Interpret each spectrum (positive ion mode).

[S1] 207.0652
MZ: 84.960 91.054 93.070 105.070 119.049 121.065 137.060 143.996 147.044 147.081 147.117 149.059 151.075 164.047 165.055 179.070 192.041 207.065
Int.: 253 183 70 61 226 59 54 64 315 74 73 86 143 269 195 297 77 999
ann: - [C7H7+ loss of C4H4O4] [C7H9+ loss of C4H2O4] [C8H9+ loss of C3H2O4] [C8H7O+ loss of C3H4O3] [C8H9O+ loss of C3H2O3] [C8H9O2+ loss of C3H2O2] - [C9H7O2+ loss of C2H4O2] - - [C9H9O2+ loss of C2H2O2] [C9H11O2+ loss of C2O2] [C9H8O3+•] [C9H9O3+ loss of C2H2O] [C10H11O3+ loss of CO] [C10H8O4+•] [precursor]
Call: The ion is C11H11O4+. Retention time: 3.6 min.

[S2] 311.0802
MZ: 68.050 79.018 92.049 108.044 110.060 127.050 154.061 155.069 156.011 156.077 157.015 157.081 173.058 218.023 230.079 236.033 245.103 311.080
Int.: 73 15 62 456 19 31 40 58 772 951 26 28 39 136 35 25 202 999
ann: - - [C6H6N+] [C6H6NO+] [C6H8NO+] [C5H7N2O2+ loss of C7H8N2O2S] [C6H8N3O2+ loss of C6H7NO2S] - [C6H6NO2S+ loss of C6H9N3O2] [C6H10N3O2+ loss of C6H5NO2S] - - - [C6H8N3O4S+ loss of C6H7N] - - [C12H13N4O2+ loss of H2O2S] [precursor]
Call: Putatively Sulfadimethoxine (C12H14N4O4S, [M+H]+): COc1cc(NS(=O)(=O)c2ccc(N)cc2)nc(OC)n1 Ambiguous: Sulfadoxine (COc1ncnc(NS(=O)(=O)c2ccc(N)cc2)c1OC) fits too. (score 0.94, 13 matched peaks). Retention time: 3.6 min.

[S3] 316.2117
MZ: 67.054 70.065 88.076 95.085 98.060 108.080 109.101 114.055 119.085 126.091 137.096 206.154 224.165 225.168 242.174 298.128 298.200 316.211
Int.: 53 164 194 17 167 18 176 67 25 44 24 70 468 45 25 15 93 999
ann: [C5H7+] [C4H8N+] [C4H10NO+] - [C5H8NO+] - [C8H13+] [C5H8NO2+] [C9H11+ loss of C7H19NO5] [C7H12NO+ loss of C9H18O4] [C9H13O+ loss of C7H17NO4] [C13H20NO+ loss of C3H10O4] [C13H22NO2+ loss of C3H8O3] - [C13H24NO3+ loss of C3H6O2] - [C16H28NO4+ loss of H2O] [precursor]
Call: C16H30NO5+; most likely C16H29NO5 as [M+H]+. No structure assigned. Retention time: 3.7 min.

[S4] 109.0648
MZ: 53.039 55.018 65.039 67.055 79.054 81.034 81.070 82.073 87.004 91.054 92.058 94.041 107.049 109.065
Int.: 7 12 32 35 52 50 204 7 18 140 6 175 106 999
ann: - [C3H3O+ loss of C4H6] [C5H5+ loss of C2H4O] [C5H7+ loss of C2H2O] [C6H7+ loss of CH2O] [C5H5O+ loss of C2H4] [C6H9+ loss of CO] - - [C7H7+ loss of H2O] - [C6H6O+•] - [precursor]
Call: C7H9O+; most likely C7H8O as [M+H]+. No structure assigned. Retention time: 3.8 min.
Candidates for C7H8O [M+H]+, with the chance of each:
- Benzyl alcohol, OCc1ccccc1 0.06
- p-cresol, Cc1ccc(O)cc1 0.04
- O-Cresol, Cc1ccccc1O 0.04
- not listed 0.86

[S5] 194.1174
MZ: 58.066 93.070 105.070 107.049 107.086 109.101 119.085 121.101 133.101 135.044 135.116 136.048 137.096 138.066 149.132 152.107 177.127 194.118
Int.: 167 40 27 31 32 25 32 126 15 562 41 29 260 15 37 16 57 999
ann: [C3H8N+ loss of C8H8O2] [C7H9+ loss of C4H7NO2] [C8H9+ loss of C3H7NO2] [C7H7O+ loss of C4H9NO] [C8H11+ loss of C3H5NO2] [C8H13+ loss of C3H3NO2] [C9H11+ loss of C2H5NO2] [C9H13+ loss of C2H3NO2] - [C8H7O2+ loss of C3H9N] [C10H15+ loss of CHNO2] - [C9H13O+ loss of C2H3NO] - - - - [precursor]
Call: The ion is C11H16NO2+. Retention time: 3.9 min.
Candidates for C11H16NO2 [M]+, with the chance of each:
- (4-carboxyphenyl)methyl-trimethylazanium, C[N+](C)(C)Cc1ccc(C(=O)O)cc1 0.30
- not listed 0.70

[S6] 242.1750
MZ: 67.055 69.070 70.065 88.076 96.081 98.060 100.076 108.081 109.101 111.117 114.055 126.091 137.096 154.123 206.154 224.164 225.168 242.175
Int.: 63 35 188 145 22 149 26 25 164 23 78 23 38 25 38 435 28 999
ann: [C5H7+ loss of C8H17NO3] [C5H9+ loss of C8H15NO3] [C4H8N+ loss of C9H16O3] [C4H10NO+ loss of C9H14O2] [C6H10N+ loss of C7H14O3] [C5H8NO+ loss of C8H16O2] [C5H10NO+ loss of C8H14O2] [C7H10N+ loss of C6H14O3] [C8H13+ loss of C5H11NO3] [C8H15+ loss of C5H9NO3] [C5H8NO2+ loss of C8H16O] [C7H12NO+ loss of C6H12O2] [C9H13O+ loss of C4H11NO2] [C9H16NO+ loss of C4H8O2] [C13H20NO+ loss of 2 H2O] [C13H22NO2+ loss of H2O] - [precursor]
Call: The ion is C13H24NO3+. Retention time: 3.9 min.

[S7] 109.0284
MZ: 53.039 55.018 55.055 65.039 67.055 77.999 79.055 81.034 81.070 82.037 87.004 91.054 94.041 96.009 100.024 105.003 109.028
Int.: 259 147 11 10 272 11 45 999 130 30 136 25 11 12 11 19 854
ann: [C4H5+ loss of C2O2] [C3H3O+ loss of C3H2O] - - - - - [C5H5O+ loss of CO] - - - - - - - - [precursor]
Call: The ion is C6H5O2+. Retention time: 4.0 min.
Candidates, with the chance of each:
- 1,4-benzoquinone, O=C1C=CC(=O)C=C1 as [M+H]+ 0.27
- 5-Hydroxymethyl-2-furancarboxaldehyde, O=Cc1ccc(CO)o1 as [M+H-H2O]+ 0.10
- 1,2-Benzoquinone, O=C1C=CC=CC1=O as [M+H]+ 0.06
- not listed 0.57

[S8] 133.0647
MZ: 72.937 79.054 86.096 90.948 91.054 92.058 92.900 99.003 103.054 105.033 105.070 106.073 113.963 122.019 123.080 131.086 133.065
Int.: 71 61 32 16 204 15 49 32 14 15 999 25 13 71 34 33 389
ann: - [C6H7+ loss of C3H2O] - - [C7H7+ loss of C2H2O] - - - - - [C8H9+ loss of CO] - - - - - [precursor]
Call: The ion is C9H9O+. Retention time: 4.0 min.

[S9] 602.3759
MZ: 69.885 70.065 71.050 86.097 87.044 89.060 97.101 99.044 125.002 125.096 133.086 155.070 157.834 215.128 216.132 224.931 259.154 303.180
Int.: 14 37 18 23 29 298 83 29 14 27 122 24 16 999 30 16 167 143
ann: - - - - - [C4H9O2+] [C7H13+] - - - [C6H13O3+] - - [C11H19O4+] - - [C13H23O5+] [C15H27O6+]
Call: C27H56NO13+; most likely C27H52O13 as [M+NH4]+. No structure assigned. Retention time: 4.1 min.
Candidates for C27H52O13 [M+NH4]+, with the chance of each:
- O=C(O)CCCCCCCC(=O)OCCOCCOCCOCCOCCOCCOCCOCCOCCO (in silico) 0.15
- O=C(CCCCCCCC(=O)OCCOCCOCCOCCOCCO)OCCOCCOCCOCCO (in silico) 0.07
- not listed 0.78

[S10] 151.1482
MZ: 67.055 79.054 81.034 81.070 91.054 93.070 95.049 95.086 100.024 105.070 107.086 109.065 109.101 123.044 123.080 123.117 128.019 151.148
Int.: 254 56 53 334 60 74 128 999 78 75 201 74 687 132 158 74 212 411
ann: [C5H7+ loss of C6H12] [C6H7+ loss of C5H12] - [C6H9+ loss of C5H10] - [C7H9+ loss of C4H10] - [C7H11+ loss of C4H8] - - [C8H11+ loss of C3H8] - [C8H13+ loss of C3H6] - - [C9H15+ loss of C2H4] - [precursor]
Call: The ion is C11H19+. Retention time: 4.1 min.

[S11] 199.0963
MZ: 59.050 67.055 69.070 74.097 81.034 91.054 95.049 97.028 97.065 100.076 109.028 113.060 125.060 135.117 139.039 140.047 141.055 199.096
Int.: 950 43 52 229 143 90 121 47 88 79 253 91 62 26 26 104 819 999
ann: [C3H7O+ loss of C7H8O3] [C5H7+ loss of C5H8O4] [C5H9+ loss of C5H6O4] - [C5H5O+ loss of C5H10O3] [C7H7+ loss of C3H8O4] [C6H7O+ loss of C4H8O3] [C5H5O2+ loss of C5H10O2] [C6H9O+ loss of C4H6O3] - [C6H5O2+ loss of C4H10O2] [C6H9O2+ loss of C4H6O2] [C7H9O2+ loss of C3H6O2] - - [C7H8O3+•] [C7H9O3+ loss of C3H6O] [precursor]
Call: The ion is C10H15O4+. Retention time: 4.1 min.

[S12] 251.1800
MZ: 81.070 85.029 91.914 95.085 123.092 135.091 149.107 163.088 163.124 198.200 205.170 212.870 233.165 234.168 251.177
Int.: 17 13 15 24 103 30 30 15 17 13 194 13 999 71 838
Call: Not annotated. Retention time: 4.1 min.

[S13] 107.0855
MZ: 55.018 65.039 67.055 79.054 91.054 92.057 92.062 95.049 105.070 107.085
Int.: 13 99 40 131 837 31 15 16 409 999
ann: - [C5H5+ loss of C3H6] [C5H7+ loss of C3H4] [C6H7+ loss of C2H4] [C7H7+ loss of CH4] - - - - [precursor]
Call: The ion is C8H11+. Retention time: 4.2 min.

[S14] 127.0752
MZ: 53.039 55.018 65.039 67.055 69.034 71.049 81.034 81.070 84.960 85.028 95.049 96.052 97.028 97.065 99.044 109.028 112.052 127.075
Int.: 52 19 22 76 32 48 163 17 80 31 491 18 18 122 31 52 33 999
ann: [C4H5+ loss of C3H6O2] - [C5H5+ loss of C2H6O2] [C5H7+ loss of C2H4O2] [C4H5O+ loss of C3H6O] [C4H7O+ loss of C3H4O] [C5H5O+ loss of C2H6O] - - [C4H5O2+ loss of C3H6] [C6H7O+ loss of CH4O] - - [C6H9O+ loss of CH2O] [C5H7O2+ loss of C2H4] - - [precursor]
Call: The ion is C7H11O2+. Possibly formed in the source. Retention time: 4.2 min.

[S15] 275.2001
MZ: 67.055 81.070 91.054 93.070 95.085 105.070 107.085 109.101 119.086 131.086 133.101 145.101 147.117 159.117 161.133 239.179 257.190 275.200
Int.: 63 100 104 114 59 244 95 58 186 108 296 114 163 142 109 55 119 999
ann: [C5H7+] [C6H9+ loss of C12H18O2] [C7H7+ loss of C11H20O2] [C7H9+ loss of C11H18O2] [C7H11+ loss of C11H16O2] [C8H9+ loss of C10H18O2] [C8H11+ loss of C10H16O2] [C8H13+ loss of C10H14O2] [C9H11+ loss of C9H16O2] [C10H11+ loss of C8H16O2] [C10H13+ loss of C8H14O2] [C11H13+ loss of C7H14O2] [C11H15+ loss of C7H12O2] [C12H15+ loss of C6H12O2] [C12H17+ loss of C6H10O2] [C18H23+ loss of 2 H2O] [C18H25O+ loss of H2O] [precursor]
Call: The ion is C18H27O2+. Retention time: 4.2 min.

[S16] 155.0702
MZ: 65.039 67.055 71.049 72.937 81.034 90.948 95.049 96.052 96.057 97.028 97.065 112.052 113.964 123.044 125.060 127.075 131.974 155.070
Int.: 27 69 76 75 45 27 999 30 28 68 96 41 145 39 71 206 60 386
ann: [C5H5+ loss of C3H6O3] [C5H7+ loss of C3H4O3] - - - - [C6H7O+ loss of C2H4O2] - - [C5H5O2+ loss of C3H6O] - - - [C7H7O2+ loss of CH4O] - [C7H11O2+ loss of CO] - [precursor]
Call: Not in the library, but it fragments like 3,4-Dimethoxy-5-hydroxybenzaldehyde (COc1cc(C=O)cc(O)c1OC) offset by -27.9949 = -CO. Ion C8H11O3+, neutral C8H10O3. The formula is firmer than the structure. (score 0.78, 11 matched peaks). Retention time: 4.2 min.

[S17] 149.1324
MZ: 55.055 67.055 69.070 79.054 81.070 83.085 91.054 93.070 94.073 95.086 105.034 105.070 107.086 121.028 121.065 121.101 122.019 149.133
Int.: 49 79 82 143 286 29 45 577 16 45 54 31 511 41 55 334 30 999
ann: [C4H7+ loss of C7H10] [C5H7+ loss of C6H10] [C5H9+ loss of C6H8] [C6H7+ loss of C5H10] [C6H9+ loss of C5H8] [C6H11+ loss of C5H6] [C7H7+ loss of C4H10] [C7H9+ loss of C4H8] - [C7H11+ loss of C4H6] - [C8H9+ loss of C3H8] [C8H11+ loss of C3H6] - - [C9H13+ loss of C2H4] - [precursor]
Call: The ion is C11H17+. Retention time: 4.2 min.

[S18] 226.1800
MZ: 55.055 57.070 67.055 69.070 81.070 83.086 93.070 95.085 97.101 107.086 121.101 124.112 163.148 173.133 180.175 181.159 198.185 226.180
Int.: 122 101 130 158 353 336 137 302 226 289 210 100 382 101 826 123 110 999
ann: [C4H7+ loss of C9H17NO2] [C4H9+ loss of C9H15NO2] [C5H7+ loss of C8H17NO2] [C5H9+ loss of C8H15NO2] [C6H9+ loss of C7H15NO2] [C6H11+ loss of C7H13NO2] [C7H9+ loss of C6H15NO2] [C7H11+ loss of C6H13NO2] [C7H13+ loss of C6H11NO2] [C8H11+ loss of C5H13NO2] [C9H13+ loss of C4H11NO2] [C8H14N+ loss of C5H10O2] [C12H19+ loss of CH5NO2] - [C12H22N+ loss of CH2O2] [C12H21O+ loss of CH3NO] - [precursor]
Call: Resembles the [M+H-H2O]+ spectrum of FA 13:1;O2 (m/z 227.1642); the precursor differs by +HN -O. Ion formula C13H24NO2+. Most simply O replaced by NH (such as acid to amide), position undetermined. The formula is firmer than the structure. Retention time: 4.3 min.

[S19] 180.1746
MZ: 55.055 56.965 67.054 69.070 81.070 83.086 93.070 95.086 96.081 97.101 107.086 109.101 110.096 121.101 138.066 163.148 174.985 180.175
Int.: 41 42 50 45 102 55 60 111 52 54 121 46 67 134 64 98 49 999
ann: [C4H7+ loss of C8H15N] - [C5H7+ loss of C7H15N] [C5H9+ loss of C7H13N] [C6H9+ loss of C6H13N] [C6H11+ loss of C6H11N] [C7H9+ loss of C5H13N] [C7H11+ loss of C5H11N] [C6H10N+ loss of C6H12] [C7H13+ loss of C5H9N] [C8H11+ loss of C4H11N] [C8H13+ loss of C4H9N] [C7H12N+ loss of C5H10] [C9H13+ loss of C3H9N] - [C12H19+ loss of NH3] - [precursor]
Call: The ion is C12H22N+. Possibly formed in the source. Possibly an in-source product of S18. Retention time: 4.3 min.

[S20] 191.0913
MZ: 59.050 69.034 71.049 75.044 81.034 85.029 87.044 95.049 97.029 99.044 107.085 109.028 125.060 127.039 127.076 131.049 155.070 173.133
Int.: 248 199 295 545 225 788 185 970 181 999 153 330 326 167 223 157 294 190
ann: [C3H7O+ loss of C5H8O4] [C4H5O+ loss of C4H10O4] [C4H7O+ loss of C4H8O4] [C3H7O2+ loss of C5H8O3] [C5H5O+ loss of C3H10O4] [C4H5O2+ loss of C4H10O3] [C4H7O2+ loss of C4H8O3] [C6H7O+ loss of C2H8O4] [C5H5O2+ loss of C3H10O3] [C5H7O2+ loss of C3H8O3] - [C6H5O2+ loss of C2H10O3] [C7H9O2+ loss of CH6O3] [C6H7O3+ loss of C2H8O2] [C7H11O2+ loss of CH2O2 + H2O] - [C8H11O3+ loss of 2 H2O] -
Call: The ion is C8H15O5+. Retention time: 4.3 min.
Candidates, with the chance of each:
- 2,3-dimethoxy-6,8-dioxabicyclo[3.2.1]octan-4-ol, COC1C2COC(O2)C(O)C1OC as [M+H]+ 0.10
- COCC1OC(O)C(OC)C(O)C1O as [M+H-H2O]+ 0.09
- not listed 0.81

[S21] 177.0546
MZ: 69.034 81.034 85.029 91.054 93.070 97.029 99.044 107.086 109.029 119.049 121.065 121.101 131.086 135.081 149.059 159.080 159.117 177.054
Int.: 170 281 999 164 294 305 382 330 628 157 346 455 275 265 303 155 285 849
ann: [C4H5O+ loss of C6H4O2] [C5H5O+ loss of C5H4O2] [C4H5O2+ loss of C6H4O] [C7H7+ loss of C3H2O3] [C7H9+ loss of C3O3] [C5H5O2+ loss of C5H4O] - - [C6H5O2+ loss of C4H4O] [C8H7O+ loss of C2H2O2] [C8H9O+ loss of C2O2] - - - [C9H9O2+ loss of CO] - - [precursor]
Call: The ion is C10H9O3+. Retention time: 4.4 min.

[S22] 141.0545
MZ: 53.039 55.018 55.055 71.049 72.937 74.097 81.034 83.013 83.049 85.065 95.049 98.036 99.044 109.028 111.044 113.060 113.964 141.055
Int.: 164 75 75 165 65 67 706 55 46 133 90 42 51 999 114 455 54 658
ann: [C4H5+ loss of C3H4O3] - - [C4H7O+ loss of C3H2O2] - - [C5H5O+ loss of C2H4O2] [C4H3O2+ loss of C3H6O] - [C5H9O+ loss of C2O2] [C6H7O+ loss of CH2O2] - [C5H7O2+ loss of C2H2O] [C6H5O2+ loss of CH4O] - [C6H9O2+ loss of CO] - [precursor]
Call: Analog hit: Phloroglucinol | Oc1cc(O)cc(O)c1 | [M+H]+ | delta +14.0157 | +CH2. Ion C7H9O3+, neutral C7H8O3. The scaffold is a hypothesis. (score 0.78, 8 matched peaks). Retention time: 4.4 min.

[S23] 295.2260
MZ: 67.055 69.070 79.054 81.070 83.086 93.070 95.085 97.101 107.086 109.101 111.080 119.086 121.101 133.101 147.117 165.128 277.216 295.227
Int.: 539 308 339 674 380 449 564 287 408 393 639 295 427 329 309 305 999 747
ann: [C5H7+] [C5H9+] [C6H7+] [C6H9+] [C6H11+] [C7H9+] [C7H11+] [C7H13+ loss of C11H18O3] [C8H11+ loss of C10H20O3] [C8H13+ loss of C10H18O3] [C7H11O+ loss of C11H20O2] [C9H11+ loss of C9H20O3] [C9H13+ loss of C9H18O3] [C10H13+ loss of C8H18O3] [C11H15+ loss of C7H16O3] [C11H17O+ loss of C7H14O2] [C18H29O2+ loss of H2O] [precursor]
Call: The ion is C18H31O3+. Retention time: 4.4 min.

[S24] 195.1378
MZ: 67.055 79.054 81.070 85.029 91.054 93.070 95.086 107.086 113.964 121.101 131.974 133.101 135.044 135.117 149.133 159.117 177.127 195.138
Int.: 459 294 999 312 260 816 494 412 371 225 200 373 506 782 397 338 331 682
ann: [C5H7+ loss of C7H12O2] [C6H7+ loss of C6H12O2] [C6H9+ loss of C6H10O2] [C4H5O2+ loss of C8H14] [C7H7+ loss of C5H12O2] [C7H9+ loss of C5H10O2] [C7H11+ loss of C5H8O2] [C8H11+ loss of C4H8O2] - [C9H13+ loss of C3H6O2] - [C10H13+ loss of C2H6O2] - [C10H15+ loss of C2H4O2] [C11H17+ loss of CH2O2] [C12H15+ loss of 2 H2O] [C12H17O+ loss of H2O] [precursor]
Call: The ion is C12H19O2+. Retention time: 4.4 min.

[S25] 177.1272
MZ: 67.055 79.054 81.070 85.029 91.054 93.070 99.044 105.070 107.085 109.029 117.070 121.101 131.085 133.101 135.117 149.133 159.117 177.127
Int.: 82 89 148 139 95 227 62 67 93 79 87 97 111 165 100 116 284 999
ann: [C5H7+ loss of C7H10O] [C6H7+ loss of C6H10O] [C6H9+ loss of C6H8O] - [C7H7+ loss of C5H10O] [C7H9+ loss of C5H8O] - [C8H9+ loss of C4H8O] [C8H11+ loss of C4H6O] - [C9H9+ loss of C3H8O] [C9H13+ loss of C3H4O] [C10H11+ loss of C2H6O] [C10H13+ loss of C2H4O] [C10H15+ loss of C2H2O] [C11H17+ loss of CO] [C12H15+ loss of H2O] [precursor]
Call: The ion is C12H17O+. Possibly an in-source product of S24. Retention time: 4.4 min.

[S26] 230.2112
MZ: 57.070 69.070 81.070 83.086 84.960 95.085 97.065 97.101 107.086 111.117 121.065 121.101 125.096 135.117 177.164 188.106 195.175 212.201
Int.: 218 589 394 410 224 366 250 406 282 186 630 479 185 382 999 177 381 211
ann: [C4H9+ loss of C9H19NO2] [C5H9+ loss of C8H19NO2] [C6H9+ loss of C7H19NO2] [C6H11+ loss of C7H17NO2] - [C7H11+ loss of C6H17NO2] [C6H9O+ loss of C7H19NO] [C7H13+ loss of C6H15NO2] [C8H11+ loss of C5H17NO2] [C8H15+ loss of C5H13NO2] - [C9H13+ loss of C4H15NO2] [C8H13O+ loss of C5H15NO] [C10H15+ loss of C3H13NO2] [C13H21+ loss of 2 H2O + NH3] - [C13H23O+ loss of H2O + NH3] [C13H26NO+ loss of H2O]
Call: The ion is C13H28NO2+. Retention time: 4.4 min.

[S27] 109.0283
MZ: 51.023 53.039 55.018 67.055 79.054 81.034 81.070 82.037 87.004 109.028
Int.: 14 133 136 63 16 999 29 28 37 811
ann: - [C4H5+ loss of C2O2] [C3H3O+ loss of C3H2O] - - [C5H5O+ loss of CO] - - - [precursor]
Call: The ion is C6H5O2+. Retention time: 4.5 min.

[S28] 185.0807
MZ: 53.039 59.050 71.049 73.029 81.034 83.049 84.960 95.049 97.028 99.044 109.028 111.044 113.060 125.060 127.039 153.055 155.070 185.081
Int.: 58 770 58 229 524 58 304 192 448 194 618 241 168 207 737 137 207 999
ann: [C4H5+ loss of C5H8O4] [C3H7O+ loss of C6H6O3] [C4H7O+ loss of C5H6O3] [C3H5O2+ loss of C6H8O2] [C5H5O+ loss of C4H8O3] [C5H7O+ loss of C4H6O3] - [C6H7O+ loss of C3H6O3] [C5H5O2+ loss of C4H8O2] [C5H7O2+ loss of C4H6O2] [C6H5O2+ loss of C3H8O2] [C6H7O2+ loss of C3H6O2] [C6H9O2+ loss of C3H4O2] [C7H9O2+ loss of C2H4O2] [C6H7O3+ loss of C3H6O] [C8H9O3+ loss of CH4O] [C8H11O3+ loss of CH2O] [precursor]
Call: The ion is C9H13O4+. Retention time: 4.5 min.

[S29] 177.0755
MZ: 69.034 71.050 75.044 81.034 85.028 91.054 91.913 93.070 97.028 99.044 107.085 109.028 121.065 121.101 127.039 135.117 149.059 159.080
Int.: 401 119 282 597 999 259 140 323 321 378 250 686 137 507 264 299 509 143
ann: [C4H5O+ loss of C3H8O4] [C4H7O+ loss of C3H6O4] [C3H7O2+ loss of C4H6O3] [C5H5O+ loss of C2H8O4] [C4H5O2+ loss of C3H8O3] - - - [C5H5O2+ loss of C2H8O3] [C5H7O2+ loss of C2H6O3] - [C6H5O2+ loss of CH8O3] - - [C6H7O3+ loss of CH6O2] - - -
Call: The ion is C7H13O5+. Retention time: 4.6 min.
Candidates, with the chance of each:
- 4-methoxy-6,8-dioxabicyclo[3.2.1]octane-2,3-diol, COC1C2OCC(O2)C(O)C1O as [M+H]+ 0.19
- 2-methoxy-6,8-dioxabicyclo[3.2.1]octane-3,4-diol, COC1C2COC(O2)C(O)C1O as [M+H]+ 0.04
- 3-methoxy-6,8-dioxabicyclo[3.2.1]octane-2,4-diol, COC1C(O)C2COC(O2)C1O as [M+H]+ 0.04
- 6-O-Methyl-galactopyranose, COCC1OC(O)C(O)C(O)C1O as [M+H-H2O]+ 0.04
- 5-methoxy-7-oxabicyclo[4.1.0]heptane-2,3,4-triol, COC1C(O)C(O)C(O)C2OC12 as [M+H]+ 0.04
- not listed 0.65

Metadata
Species: Homo sapiens
Mass spectrometer: Q Exactive
Preparation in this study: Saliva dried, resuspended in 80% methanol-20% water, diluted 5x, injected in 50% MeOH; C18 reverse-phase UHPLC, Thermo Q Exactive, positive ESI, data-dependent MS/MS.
Extract: 80% methanol
Material: saliva
Time: 19:00 h
Project: SEED - Saliva Dataset
